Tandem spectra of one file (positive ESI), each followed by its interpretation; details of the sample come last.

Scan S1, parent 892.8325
620.5689  26 / 606.5535  20 / 605.5524  11 "C39H73O4+" / 594.5536  41 / 593.5507  19 "C38H73O4+" / 592.5381  26 / 591.5341  13 "C38H71O4+" / 578.5223  23 / 577.5187  14 "C37H69O4+" / 265.2527  17 "C18H33O+" / 149.1326  10 "C11H17+" / 137.1325  15 "C10H17+" / 135.1169  26 "C10H15+" / 123.1169  29 "C9H15+" / 121.1013  28 "C9H13+" / 111.1170  23 "C8H15+" / 110.1047  10 / 109.1013  64 "C8H13+" / 97.1014  45 "C7H13+" / 96.0890  13 / 95.0857  100 "C7H11+" / 93.0700  11 "C7H9+"
Annotation: C56H110NO6+; most likely C56H106O6 as [M+NH4]+. No structure assigned. Likely class: Glycerolipids. Retention time: 71.9 min.

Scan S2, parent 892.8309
619.5662  75 "C40H75O4+" / 607.5699  4 / 605.5505  60 "C39H73O4+" / 593.5502  100 "C38H73O4+" / 591.5350  85 "C38H71O4+" / 579.5345  15 "C37H71O4+" / 577.5187  66 "C37H69O4+" / 267.2677  6 "C18H35O+" / 265.2529  22 "C18H33O+" / 247.2424  7 "C18H31+" / 239.2374  8 "C16H31O+" / 151.1483  5 "C11H19+" / 149.1325  7 "C11H17+" / 137.1326  10 "C10H17+" / 135.1170  11 "C10H15+" / 123.1169  16 "C9H15+" / 121.1015  10 "C9H13+" / 111.1169  12 "C8H15+" / 109.1014  28 "C8H13+" / 107.0858  4 / 97.1014  22 "C7H13+" / 95.0857  41 "C7H11+"
Annotation: Level 3: TG 53:1 | C56H106O6 | [M+NH4]+. Retention time: 72.1 min.

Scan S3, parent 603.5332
603.5343  98 "C39H71O4+ precursor" / 265.2527  38 "C18H33O+" / 263.2370  10 "C18H31O+" / 247.2421  19 "C18H31+" / 177.1638  5 "C13H21+" / 165.1638  9 "C12H21+" / 163.1482  13 "C12H19+" / 153.1275  7 "C10H17O+" / 151.1482  11 "C11H19+" / 149.1326  28 "C11H17+" / 139.1119  6 "C9H15O+" / 137.1326  13 "C10H17+" / 135.1170  56 "C10H15+" / 123.1169  32 "C9H15+" / 121.1013  61 "C9H13+" / 111.1170  23 "C8H15+" / 111.0807  6 "C7H11O+" / 109.1014  69 "C8H13+" / 107.0857  21 "C8H11+" / 97.1014  46 "C7H13+" / 95.0857  100 "C7H11+" / 93.0701  21 "C7H9+"
Annotation: Ion formula C39H71O4+; adduct and structure open. Likely class: Glycerolipids. Retention time: 72.0 min.

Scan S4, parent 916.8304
619.5664  10 "C40H75O4+" / 617.5503  100 "C40H73O4+" / 603.5344  49 "C39H71O4+" / 601.5190  10 "C39H69O4+" / 589.5200  3 / 339.2898  4 / 279.2684  8 "C19H35O+" / 265.2528  19 "C18H33O+" / 247.2421  6 "C18H31+" / 163.1482  3 / 149.1326  7 "C11H17+" / 137.1325  3 / 135.1169  12 "C10H15+" / 123.1169  6 "C9H15+" / 121.1013  11 "C9H13+" / 111.1170  6 "C8H15+" / 109.1014  13 "C8H13+" / 107.0857  3 / 97.1014  9 "C7H13+" / 95.0857  16 "C7H11+" / 93.0701  3
Annotation: Lipid: TG 55:3 (C58H106O6, [M+NH4]+). Retention time: 71.3 min.

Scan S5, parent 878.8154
605.5492  53 "C39H73O4+" / 579.5334  57 "C37H71O4+" / 577.5187  62 "C37H69O4+" / 313.2744  7 "C19H37O3+" / 267.2684  7 "C18H35O+" / 265.2526  28 "C18H33O+" / 247.2415  14 "C18H31+" / 239.2368  13 "C16H31O+" / 184.0735  13 / 163.1481  6 "C12H19+" / 151.1481  7 "C11H19+" / 149.1327  11 "C11H17+" / 137.1327  15 "C10H17+" / 135.1169  27 "C10H15+" / 123.1169  36 "C9H15+" / 121.1013  34 "C9H13+" / 111.1169  18 "C8H15+" / 109.1013  63 "C8H13+" / 107.0857  11 "C8H11+" / 97.1014  41 "C7H13+" / 95.0857  100 "C7H11+" / 93.0700  11 "C7H9+"
Annotation: Level 3: TG 52:1 | C55H104O6 | [M+NH4]+. Retention time: 72.1 min.

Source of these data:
Species: Mus musculus
Mass spectrometer: LTQ Orbitrap Velos Pro
Run details: method: lipidomics LC-MS/MS positive mode, LTQ Orbitrap Velos Pro; time: 4 days; material: lung
Data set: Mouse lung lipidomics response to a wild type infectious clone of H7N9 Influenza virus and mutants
Tags: omics, lipidomics, H7N9
Accession: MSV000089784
